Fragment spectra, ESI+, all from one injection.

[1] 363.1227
133.0642 11 C9H9O+
141.0188 5
147.0433 52 C9H7O2+
148.0472 5
201.0541 20 C12H9O3+
243.0647 100 C14H11O4+
244.0679 14
Annotation: Ion C22H19O5+, likely [M+H]+ of C22H18O5; structure open. tR 5.5 min.
Chance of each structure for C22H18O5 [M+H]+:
  O=C1CC(c2ccc(O)cc2)Oc2c(Cc3ccccc3)c(O)cc(O)c21 0.24
  O=C1CC(c2ccc(O)cc2)Oc2cc(OCc3ccccc3)cc(O)c21 0.05
  not listed 0.71

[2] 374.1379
137.0601 4 C8H9O2+
194.0949 12 C14H12N+
204.0789 9
220.0770 27
221.0771 8
222.0909 100 C15H12NO+
223.0946 20
232.0765 62
233.0815 18
237.0763 10
248.0700 65 C16H10NO2+
249.0761 33
250.0857 83 C16H12NO2+
251.0873 11
262.0884 23
263.0915 7
265.0718 14 C16H11NO3+•
280.0970 52 C17H14NO3+ (loss of C6H6O)
281.1008 7
Annotation: Ion C23H20NO4+, likely [M+H]+ of C23H19NO4; structure open. tR 5.7 min.

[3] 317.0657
105.0329 49 C7H5O+
133.0668 5
149.0588 100 C9H9O2+
150.0641 12
167.0594 10
183.0497 5
185.0618 8
186.0309 6
199.0382 7 C12H7O3+
214.0223 5
215.0336 10 C12H7O4+
226.0255 5
227.0342 6 C13H7O4+ (loss of C3H6O3)
228.0411 59 C13H8O4+•
229.0473 26
230.0533 6
231.0327 5
242.0201 8
243.0250 9
243.0589 8
245.0429 29 C13H9O5+ (loss of C3H4O2)
246.0437 9
256.0386 21
257.0440 40 C14H9O5+ (loss of C2H4O2)
258.0461 8
259.0236 20 C13H7O6+ (loss of C3H6O)
271.0680 12
273.0347 9
274.0453 76 C14H10O6+•
289.0700 60 C15H13O6+ (loss of CO)
290.0766 8
302.0116 7
302.0418 37 C15H10O7+•
303.0392 5
315.0409 5
317.0642 93 precursor
Annotation: The ion is C16H13O7+. tR 5.6 min.

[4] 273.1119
152.0620 10 C12H8+•
153.0692 100 C12H9+
154.0748 12
170.0717 7
181.0651 83 C13H9O+ (loss of C3H8O3)
182.0690 16
195.0778 4
197.0585 4 C13H9O2+ (loss of C3H8O2)
198.0665 19 C13H10O2+•
209.0591 32 C14H9O2+ (loss of C2H8O2)
210.0651 6
213.0910 40 C14H13O2+ (loss of C2H4O2)
214.0933 6
241.0856 8 C15H13O3+ (loss of CH4O)
271.0605 5
Annotation: Ion C16H17O4+, likely [M+H]+ of C16H16O4; structure open. tR 5.3 min.
Chance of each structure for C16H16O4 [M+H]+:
  COc1ccc(C=Cc2ccc(OC)c(O)c2)cc1O 0.10
  3,3'-dimethoxystilbene-4,4'-diol, COc1cc(C=Cc2ccc(O)c(OC)c2)ccc1O 0.08
  COc1ccc(C=Cc2ccc(O)c(OC)c2)cc1O (in silico) 0.03
  not listed 0.79

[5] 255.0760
140.0496 7 C10H6N+
154.0643 20 C11H8N+
155.0627 5
167.0605 7 C11H7N2+ (loss of C3H4O3)
181.0757 100 C12H9N2+ (loss of C2H2O3)
182.0787 14
195.0555 4 C12H7N2O+ (loss of C2H4O2)
209.0708 18 C13H9N2O+ (loss of CH2O2)
237.0650 62 C14H9N2O2+ (loss of H2O)
238.0676 7
255.0754 56 precursor
Annotation: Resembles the [M+H]+ spectrum of 3-(9H-pyrido(3,4-b)indol-1-yl)propanoic acid (O=C(O)CCc1nccc2c1[nH]c1ccccc12, m/z 241.0972); the precursor differs by +O -H2. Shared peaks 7, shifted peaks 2. So [M+H]+ of C14H10N2O3. Reads as CH2 oxidized to a carbonyl. The formula is firmer than the structure. tR 5.5 min.

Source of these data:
Source given for the study: food metagenome
MS platform: maXis
Study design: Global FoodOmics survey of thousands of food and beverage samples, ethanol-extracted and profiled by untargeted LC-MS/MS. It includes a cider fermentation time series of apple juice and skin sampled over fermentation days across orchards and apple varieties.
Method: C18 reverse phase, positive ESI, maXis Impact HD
Material: food
Extract: ethanol-water
Project: GFOP - Food - Plate1-26;28
Keywords: Food, Global FoodOmics, GFOP, Beverage
